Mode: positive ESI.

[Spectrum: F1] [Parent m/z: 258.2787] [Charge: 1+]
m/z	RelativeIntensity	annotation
258.279	93	C16H36NO+ precursor
240.269	100	C16H34N+ (H2O lost)
240.118	8
225.951	7
225.886	15
207.876	10
97.101	10	C7H13+ (C9H23NO lost)
83.086	9	C6H11+ (C10H25NO lost)
71.086	6	C5H11+ (C11H25NO lost)
57.070	5	C4H9+
Call: Ion C16H36NO+, likely [M+H]+ of C16H35NO; structure open. Confidence 0.94. Observed at 480 s.
Possible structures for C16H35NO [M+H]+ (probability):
1-aminohexadecan-2-ol, CCCCCCCCCCCCCCC(O)CN 42%
not listed 58%

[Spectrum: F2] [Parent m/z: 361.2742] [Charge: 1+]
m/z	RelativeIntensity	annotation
361.275	50	C23H37O3+ precursor
203.180	37	C15H23+ (C8H14O3 lost)
171.117	21	C13H15+ (C10H22O3 lost)
157.101	25	C12H13+
147.117	23	C11H15+
133.101	49	C10H13+
131.086	35	C10H11+
129.055	43	C6H9O3+
121.101	38	C9H13+
119.086	69	C9H11+
117.069	18	C9H9+
107.085	49	C8H11+
105.070	67	C8H9+
97.065	22	C6H9O+
95.086	88	C7H11+
93.070	98	C7H9+
91.054	100	C7H7+
81.070	92	C6H9+
79.054	58	C6H7+
69.070	38	C5H9+
67.055	92	C5H7+
57.034	28	C3H5O+
Call: Composition C23H37O3+; not identified further. Confidence 1.00. Observed at 597 s.

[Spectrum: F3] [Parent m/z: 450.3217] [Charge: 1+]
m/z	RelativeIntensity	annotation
415.303	17
414.300	100	C26H40NO3+ (2 H2O lost)
339.268	37	C24H35O+ (C2H9NO4 lost)
321.258	24	C24H33+ (C2H11NO5 lost)
229.195	7
229.159	9	C16H21O+
225.164	7	C17H21+
215.180	16	C16H23+
211.148	14	C16H19+
201.164	9	C15H21+
175.148	8	C13H19+
161.132	9	C12H17+
159.117	8	C12H15+
158.081	13	C7H12NO3+
149.133	9	C11H17+
147.117	9	C11H15+
135.117	13	C10H15+
121.101	9	C9H13+
109.101	8	C8H13+
107.086	11	C8H11+
95.085	7	C7H11+
76.040	31	C2H6NO2+
Call: Putatively Glycoursodeoxycholic acid (C26H43NO5, [M+H]+): CC(CCC(=O)NCC(=O)O)C1CCC2C3C(O)CC4CC(O)CCC4(C)C3CCC12C The isomer glycodeoxycholic acid (CC(CCC(=O)NCC(=O)O)C1CCC2C3CCC4CC(O)CCC4(C)C3CC(O)C12C) fits about as well. Observed at 506 s.

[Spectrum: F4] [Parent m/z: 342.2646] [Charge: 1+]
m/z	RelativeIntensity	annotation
342.264	35	C19H36NO4+ precursor
305.295	2
283.191	6	C16H27O4+ (C3H9N lost)
248.090	2
240.233	6	C15H30NO+ (C4H6O3 lost)
224.941	2
206.930	2
163.076	2
144.102	2
85.029	100	C4H5O2+
73.091	1
60.081	12	C3H10N+
Call: Lipid: CAR 12:1 (C19H35NO4, [M+H]+). Observed at 458 s.

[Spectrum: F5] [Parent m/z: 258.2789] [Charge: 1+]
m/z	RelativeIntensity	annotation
258.280	11	C16H36NO+ precursor
240.269	100	C16H34N+ (H2O lost)
235.913	8
234.951	7
97.101	12	C7H13+ (C9H23NO lost)
85.102	6	C6H13+ (C10H23NO lost)
84.960	7
83.086	9	C6H11+ (C10H25NO lost)
69.070	6	C5H9+ (C11H27NO lost)
65.889	5
57.071	5	C4H9+
55.055	6	C4H7+
Call: Ion C16H36NO+, likely [M+H]+ of C16H35NO; structure open. Confidence 0.96. Observed at 461 s.
Possible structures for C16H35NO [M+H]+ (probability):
1-aminohexadecan-2-ol, CCCCCCCCCCCCCCC(O)CN 22%
CCCCCCCCCCCCC(O)CCCN (in silico) 3%
not listed 75%

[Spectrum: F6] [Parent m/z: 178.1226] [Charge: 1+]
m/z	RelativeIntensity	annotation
178.123	100	C11H16NO+ precursor
172.953	1
155.975	2
153.956	1
146.961	4
135.946	1
128.951	6
120.053	1
119.049	50	C8H7O+ (C3H9N lost)
91.054	11	C7H7+ (C4H9NO lost)
90.948	1
88.968	2
59.073	2
58.066	21	C3H8N+ (C8H8O lost)
55.935	2
Call: Composition C11H16NO+; not identified further. Confidence 1.00. Observed at 512 s.
Possible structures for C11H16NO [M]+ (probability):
(3-formylphenyl)methyl-trimethylazanium, C[N+](C)(C)Cc1cccc(C=O)c1 34%
(2-formylphenyl)methyl-trimethylazanium, C[N+](C)(C)Cc1ccccc1C=O 27%
trimethyl(phenacyl)azanium, C[N+](C)(C)CC(=O)c1ccccc1 16%
(4-formylphenyl)methyl-trimethylazanium, C[N+](C)(C)Cc1ccc(C=O)cc1 4%
not listed 19%

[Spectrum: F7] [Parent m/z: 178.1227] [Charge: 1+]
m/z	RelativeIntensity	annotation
178.123	100	C11H16NO+ precursor
172.952	1
155.975	1
149.024	1
146.961	3
128.951	5
125.961	1
120.053	3
119.049	48	C8H7O+ (C3H9N lost)
91.054	11	C7H7+ (C4H9NO lost)
90.948	2
88.969	2
88.021	2
59.073	2
58.066	18	C3H8N+ (C8H8O lost)
55.935	1
Call: Composition C11H16NO+; not identified further. Confidence 1.00. Observed at 481 s.
Possible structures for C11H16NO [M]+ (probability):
(3-formylphenyl)methyl-trimethylazanium, C[N+](C)(C)Cc1cccc(C=O)c1 18%
(2-formylphenyl)methyl-trimethylazanium, C[N+](C)(C)Cc1ccccc1C=O 18%
trimethyl(phenacyl)azanium, C[N+](C)(C)CC(=O)c1ccccc1 16%
(4-formylphenyl)methyl-trimethylazanium, C[N+](C)(C)Cc1ccc(C=O)cc1 4%
not listed 44%

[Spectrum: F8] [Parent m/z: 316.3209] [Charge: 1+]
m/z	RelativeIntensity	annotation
316.321	100	C19H42NO2+ precursor
248.901	1
106.086	25
88.076	13
85.101	2	C6H13+
71.086	5	C5H11+
70.065	5
57.070	6	C4H9+
Call: Composition C19H42NO2+; not identified further. Confidence 1.00. Observed at 573 s.

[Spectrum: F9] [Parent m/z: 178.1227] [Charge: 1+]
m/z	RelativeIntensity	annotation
178.123	100	C11H16NO+ precursor
172.952	2
155.975	2
146.962	4
135.945	1
128.951	5
120.053	2
119.049	49	C8H7O+ (C3H9N lost)
91.054	11	C7H7+ (C4H9NO lost)
90.948	1
88.022	1
59.074	2
58.066	17	C3H8N+ (C8H8O lost)
55.935	1
Call: Composition C11H16NO+; not identified further. Confidence 1.00. Observed at 450 s.
Possible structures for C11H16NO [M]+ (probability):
(3-formylphenyl)methyl-trimethylazanium, C[N+](C)(C)Cc1cccc(C=O)c1 34%
(2-formylphenyl)methyl-trimethylazanium, C[N+](C)(C)Cc1ccccc1C=O 27%
trimethyl(phenacyl)azanium, C[N+](C)(C)CC(=O)c1ccccc1 16%
(4-formylphenyl)methyl-trimethylazanium, C[N+](C)(C)Cc1ccc(C=O)cc1 4%
not listed 19%

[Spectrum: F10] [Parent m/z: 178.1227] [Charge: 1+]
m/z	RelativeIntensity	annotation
178.123	100	C11H16NO+ precursor
172.952	1
155.975	2
146.961	4
135.945	1
128.951	7
120.053	2
119.049	47	C8H7O+ (C3H9N lost)
91.054	12	C7H7+ (C4H9NO lost)
90.948	1
88.968	1
88.021	1
59.073	2
58.066	20	C3H8N+ (C8H8O lost)
55.935	2
Call: Composition C11H16NO+; not identified further. Confidence 1.00. Observed at 609 s.
Possible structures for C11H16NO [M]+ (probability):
(3-formylphenyl)methyl-trimethylazanium, C[N+](C)(C)Cc1cccc(C=O)c1 34%
(2-formylphenyl)methyl-trimethylazanium, C[N+](C)(C)Cc1ccccc1C=O 27%
trimethyl(phenacyl)azanium, C[N+](C)(C)CC(=O)c1ccccc1 16%
(4-formylphenyl)methyl-trimethylazanium, C[N+](C)(C)Cc1ccc(C=O)cc1 4%
not listed 19%

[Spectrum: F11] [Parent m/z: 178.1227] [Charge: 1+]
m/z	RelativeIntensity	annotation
178.123	100	C11H16NO+ precursor
172.952	1
155.975	2
146.961	4
136.953	1
128.951	6
120.052	2
119.049	49	C8H7O+ (C3H9N lost)
118.943	1
91.054	13	C7H7+ (C4H9NO lost)
90.947	1
88.968	1
88.022	1
59.073	2
58.066	20	C3H8N+ (C8H8O lost)
55.935	2
Call: Composition C11H16NO+; not identified further. Confidence 1.00. Observed at 566 s.
Possible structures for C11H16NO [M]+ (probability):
(3-formylphenyl)methyl-trimethylazanium, C[N+](C)(C)Cc1cccc(C=O)c1 34%
(2-formylphenyl)methyl-trimethylazanium, C[N+](C)(C)Cc1ccccc1C=O 27%
trimethyl(phenacyl)azanium, C[N+](C)(C)CC(=O)c1ccccc1 16%
(4-formylphenyl)methyl-trimethylazanium, C[N+](C)(C)Cc1ccc(C=O)cc1 4%
not listed 19%

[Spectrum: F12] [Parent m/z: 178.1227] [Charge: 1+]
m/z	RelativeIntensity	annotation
178.123	100	C11H16NO+ precursor
172.952	1
155.974	2
146.962	4
128.951	7
120.053	2
119.049	48	C8H7O+ (C3H9N lost)
91.054	11	C7H7+ (C4H9NO lost)
90.948	1
88.968	2
88.021	1
59.073	2
58.066	17	C3H8N+ (C8H8O lost)
55.935	2
Call: Composition C11H16NO+; not identified further. Confidence 1.00. Observed at 587 s.
Possible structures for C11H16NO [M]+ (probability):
(3-formylphenyl)methyl-trimethylazanium, C[N+](C)(C)Cc1cccc(C=O)c1 34%
(2-formylphenyl)methyl-trimethylazanium, C[N+](C)(C)Cc1ccccc1C=O 27%
trimethyl(phenacyl)azanium, C[N+](C)(C)CC(=O)c1ccccc1 16%
(4-formylphenyl)methyl-trimethylazanium, C[N+](C)(C)Cc1ccc(C=O)cc1 4%
not listed 19%

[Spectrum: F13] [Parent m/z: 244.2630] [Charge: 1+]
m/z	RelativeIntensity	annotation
244.263	100	C15H34NO+ precursor
226.181	6
85.101	15	C6H13+ (C9H21NO lost)
71.086	18	C5H11+ (C10H23NO lost)
62.061	26	C2H8NO+ (C13H26 lost)
57.070	21	C4H9+ (C11H25NO lost)
Call: Ion C15H34NO+, likely [M+H]+ of C15H33NO; structure open. Confidence 0.99. Observed at 451 s.
Possible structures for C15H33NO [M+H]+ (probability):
2-(tridecan-2-ylamino)ethanol, CCCCCCCCCCCC(C)NCCO 16%
not listed 84%

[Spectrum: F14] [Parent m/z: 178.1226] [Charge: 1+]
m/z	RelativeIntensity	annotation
178.123	100	C11H16NO+ precursor
172.953	1
155.974	2
146.961	4
135.946	1
128.951	6
120.052	1
119.049	50	C8H7O+ (C3H9N lost)
91.054	11	C7H7+ (C4H9NO lost)
90.948	1
88.968	1
59.073	1
58.066	20	C3H8N+ (C8H8O lost)
55.935	2
Call: Composition C11H16NO+; not identified further. Confidence 1.00. Observed at 577 s.
Possible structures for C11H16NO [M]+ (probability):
(3-formylphenyl)methyl-trimethylazanium, C[N+](C)(C)Cc1cccc(C=O)c1 34%
(2-formylphenyl)methyl-trimethylazanium, C[N+](C)(C)Cc1ccccc1C=O 27%
trimethyl(phenacyl)azanium, C[N+](C)(C)CC(=O)c1ccccc1 16%
(4-formylphenyl)methyl-trimethylazanium, C[N+](C)(C)Cc1ccc(C=O)cc1 4%
not listed 19%

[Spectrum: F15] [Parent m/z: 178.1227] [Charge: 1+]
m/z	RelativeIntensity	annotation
178.123	100	C11H16NO+ precursor
172.952	2
155.975	2
153.956	1
149.024	1
146.961	3
135.946	1
128.951	6
120.053	2
119.049	48	C8H7O+ (C3H9N lost)
91.054	11	C7H7+ (C4H9NO lost)
90.948	2
88.968	1
88.022	2
59.073	1
58.066	17	C3H8N+ (C8H8O lost)
55.935	1
Call: Composition C11H16NO+; not identified further. Confidence 1.00. Observed at 491 s.
Possible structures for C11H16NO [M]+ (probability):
(3-formylphenyl)methyl-trimethylazanium, C[N+](C)(C)Cc1cccc(C=O)c1 34%
(2-formylphenyl)methyl-trimethylazanium, C[N+](C)(C)Cc1ccccc1C=O 27%
trimethyl(phenacyl)azanium, C[N+](C)(C)CC(=O)c1ccccc1 16%
(4-formylphenyl)methyl-trimethylazanium, C[N+](C)(C)Cc1ccc(C=O)cc1 4%
not listed 19%

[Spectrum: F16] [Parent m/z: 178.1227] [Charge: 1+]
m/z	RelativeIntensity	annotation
178.123	100	C11H16NO+ precursor
172.953	1
155.975	2
154.941	1
146.961	5
128.950	6
120.053	2
119.049	45	C8H7O+ (C3H9N lost)
91.054	11	C7H7+ (C4H9NO lost)
90.948	2
88.969	1
88.022	2
73.028	1
59.073	2
58.066	21	C3H8N+ (C8H8O lost)
55.935	2
Call: Composition C11H16NO+; not identified further. Confidence 1.00. Observed at 598 s.
Possible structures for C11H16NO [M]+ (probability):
(3-formylphenyl)methyl-trimethylazanium, C[N+](C)(C)Cc1cccc(C=O)c1 34%
(2-formylphenyl)methyl-trimethylazanium, C[N+](C)(C)Cc1ccccc1C=O 27%
trimethyl(phenacyl)azanium, C[N+](C)(C)CC(=O)c1ccccc1 16%
(4-formylphenyl)methyl-trimethylazanium, C[N+](C)(C)Cc1ccc(C=O)cc1 4%
not listed 19%

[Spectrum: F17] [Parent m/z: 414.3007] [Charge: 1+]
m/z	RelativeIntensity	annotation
414.300	100	C26H40NO3+ precursor
339.269	44	C24H35O+ (C2H5NO2 lost)
321.257	39	C24H33+ (C2H7NO3 lost)
239.180	11	C18H23+ (C8H17NO3 lost)
229.159	13	C16H21O+ (C10H19NO2 lost)
225.164	10	C17H21+ (C9H19NO3 lost)
215.180	32	C16H23+ (C10H17NO3 lost)
211.148	14	C16H19+
201.164	12	C15H21+
177.127	9	C12H17O+
175.148	11	C13H19+
161.132	28	C12H17+
159.117	11	C12H15+
158.081	20	C7H12NO3+
149.133	10	C11H17+
147.117	23	C11H15+
135.117	13	C10H15+
121.101	14	C9H13+
109.101	10	C8H13+
107.086	25	C8H11+
80.948	13
76.040	40	C2H6NO2+
Call: Composition C26H40NO3+; not identified further. Confidence 1.00. Observed at 507 s.

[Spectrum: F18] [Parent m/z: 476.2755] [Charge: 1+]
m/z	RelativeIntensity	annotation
336.262	8
335.258	69	C21H35O3+ (C2H8NO4P lost)
281.137	4
187.216	5
135.117	5	C10H15+
135.081	26	C9H11O+
121.101	5	C9H13+
120.089	6
119.086	100	C9H11+
107.085	6	C8H11+
95.086	8	C7H11+
93.070	8	C7H9+
89.059	4	C4H9O2+
81.070	11	C6H9+
79.055	5	C6H7+
67.055	7	C5H7+
62.060	49	C2H8NO+
Call: Fragments are those of a lysophosphatidylethanolamine. Mass fits LPE 18:3, C23H42NO7P, as [M+H]+. Observed at 571 s.

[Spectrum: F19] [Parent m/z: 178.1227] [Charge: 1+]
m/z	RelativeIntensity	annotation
178.123	100	C11H16NO+ precursor
172.952	2
155.975	2
154.941	1
146.962	3
135.945	1
129.954	1
128.951	6
120.053	2
119.049	52	C8H7O+ (C3H9N lost)
118.943	1
91.054	12	C7H7+ (C4H9NO lost)
90.948	2
88.968	1
88.022	2
59.073	2
58.066	18	C3H8N+ (C8H8O lost)
55.935	2
Call: Composition C11H16NO+; not identified further. Possibly formed in the source. Confidence 0.96. Observed at 502 s.

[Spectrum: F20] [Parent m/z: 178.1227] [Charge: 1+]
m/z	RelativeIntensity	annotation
178.123	100	C11H16NO+ precursor
172.952	1
155.975	2
146.961	4
135.946	1
128.951	7
120.053	2
119.049	49	C8H7O+ (C3H9N lost)
114.972	1
108.958	1
91.054	12	C7H7+ (C4H9NO lost)
90.948	1
88.969	2
88.022	2
59.073	1
58.066	20	C3H8N+ (C8H8O lost)
55.935	2
Call: Composition C11H16NO+; not identified further. Confidence 1.00. Observed at 532 s.
Possible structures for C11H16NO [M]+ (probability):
(3-formylphenyl)methyl-trimethylazanium, C[N+](C)(C)Cc1cccc(C=O)c1 34%
(2-formylphenyl)methyl-trimethylazanium, C[N+](C)(C)Cc1ccccc1C=O 27%
trimethyl(phenacyl)azanium, C[N+](C)(C)CC(=O)c1ccccc1 16%
(4-formylphenyl)methyl-trimethylazanium, C[N+](C)(C)Cc1ccc(C=O)cc1 4%
not listed 19%

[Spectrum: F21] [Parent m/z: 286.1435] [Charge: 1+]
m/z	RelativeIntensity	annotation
286.143	49	C17H20NO3+ precursor
263.905	2
202.058	7
201.055	100	C12H9O3+ (piece *C(=O)C=CC=Cc1ccc2c(c1)OCO2)
198.946	1
173.060	4	C11H9O2+ (piece *C=CC=Cc1ccc2c(c1)OCO2)
171.044	7	C11H7O2+ (C6H13NO lost)
155.186	1
143.049	6	C10H7O+ (C7H13NO2 lost)
135.044	15	C8H7O2+ (C9H13NO lost)
115.054	2	C9H7+ (C8H13NO3 lost)
112.075	5	C6H10NO+ (piece *C(=O)N1CCCCC1)
86.097	2	C5H12N+ (piece *N1CCCCC1)
84.081	5	C5H10N+ tetrahydropyridinium (piperidine type)
69.070	2
Call: Putatively Piperine (C17H19NO3, [M+H]+): O=C(C=CC=Cc1ccc2c(c1)OCO2)N1CCCCC1. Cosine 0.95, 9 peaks. Observed at 537 s.

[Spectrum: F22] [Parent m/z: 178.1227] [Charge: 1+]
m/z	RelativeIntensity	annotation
178.123	100	C11H16NO+ precursor
172.952	1
155.975	2
146.961	4
135.946	1
128.951	6
120.053	2
119.049	46	C8H7O+ (C3H9N lost)
91.054	12	C7H7+ (C4H9NO lost)
90.948	2
88.969	1
88.022	1
84.960	1
59.073	2
58.066	16	C3H8N+ (C8H8O lost)
55.935	2
Call: Composition C11H16NO+; not identified further. Confidence 1.00. Observed at 543 s.
Possible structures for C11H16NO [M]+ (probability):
(3-formylphenyl)methyl-trimethylazanium, C[N+](C)(C)Cc1cccc(C=O)c1 34%
(2-formylphenyl)methyl-trimethylazanium, C[N+](C)(C)Cc1ccccc1C=O 27%
trimethyl(phenacyl)azanium, C[N+](C)(C)CC(=O)c1ccccc1 16%
(4-formylphenyl)methyl-trimethylazanium, C[N+](C)(C)Cc1ccc(C=O)cc1 4%
not listed 19%

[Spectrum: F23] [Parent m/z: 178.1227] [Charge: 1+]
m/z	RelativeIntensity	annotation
178.123	100	C11H16NO+ precursor
172.952	2
155.975	2
151.076	3
149.023	1
146.961	3
135.946	1
128.951	5
120.052	2
119.049	44	C8H7O+ (C3H9N lost)
91.054	12	C7H7+ (C4H9NO lost)
90.948	2
88.969	2
88.021	1
59.073	1
58.066	17	C3H8N+ (C8H8O lost)
57.034	6	C3H5O+ (C8H11N lost)
55.935	1
Call: Composition C11H16NO+; not identified further. Confidence 1.00. Observed at 470 s.
Possible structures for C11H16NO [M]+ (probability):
(3-formylphenyl)methyl-trimethylazanium, C[N+](C)(C)Cc1cccc(C=O)c1 34%
(2-formylphenyl)methyl-trimethylazanium, C[N+](C)(C)Cc1ccccc1C=O 27%
trimethyl(phenacyl)azanium, C[N+](C)(C)CC(=O)c1ccccc1 16%
(4-formylphenyl)methyl-trimethylazanium, C[N+](C)(C)Cc1ccc(C=O)cc1 4%
not listed 19%

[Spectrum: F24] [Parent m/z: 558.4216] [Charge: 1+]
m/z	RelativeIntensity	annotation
523.556	4
520.721	5
206.145	4
175.133	14	C9H19O3+
117.091	38	C6H13O2+
59.050	100	C3H7O+
57.034	7	C3H5O+
Call: Best structure, with high confidence: PPG (9), CC(O)COC(C)COC(C)COC(C)COC(C)COC(C)COC(C)COC(C)COC(C)CO (C27H56O10, [M+NH4]+). Confidence 0.97. Observed at 451 s.
Possible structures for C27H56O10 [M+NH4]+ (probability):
PPG (9), CC(O)COC(C)COC(C)COC(C)COC(C)COC(C)COC(C)COC(C)COC(C)CO 97%
not listed 3%

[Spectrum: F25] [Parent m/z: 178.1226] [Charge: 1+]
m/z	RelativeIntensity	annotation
178.123	100	C11H16NO+ precursor
172.952	1
155.975	1
146.961	4
135.945	1
128.951	5
120.053	2
119.049	44	C8H7O+ (C3H9N lost)
91.054	12	C7H7+ (C4H9NO lost)
90.948	2
88.022	1
59.073	2
58.066	17	C3H8N+ (C8H8O lost)
55.935	2
Call: Composition C11H16NO+; not identified further. Confidence 1.00. Observed at 522 s.
Possible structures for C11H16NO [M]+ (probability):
(3-formylphenyl)methyl-trimethylazanium, C[N+](C)(C)Cc1cccc(C=O)c1 34%
(2-formylphenyl)methyl-trimethylazanium, C[N+](C)(C)Cc1ccccc1C=O 27%
trimethyl(phenacyl)azanium, C[N+](C)(C)CC(=O)c1ccccc1 16%
(4-formylphenyl)methyl-trimethylazanium, C[N+](C)(C)Cc1ccc(C=O)cc1 4%
not listed 19%

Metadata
MS platform: Q-Exactive plus
Method: MS1 resolution 17K, TOP8
Dose: 0.25 relative concentration
Run type: standard
Material: NIST standard mixture
Project: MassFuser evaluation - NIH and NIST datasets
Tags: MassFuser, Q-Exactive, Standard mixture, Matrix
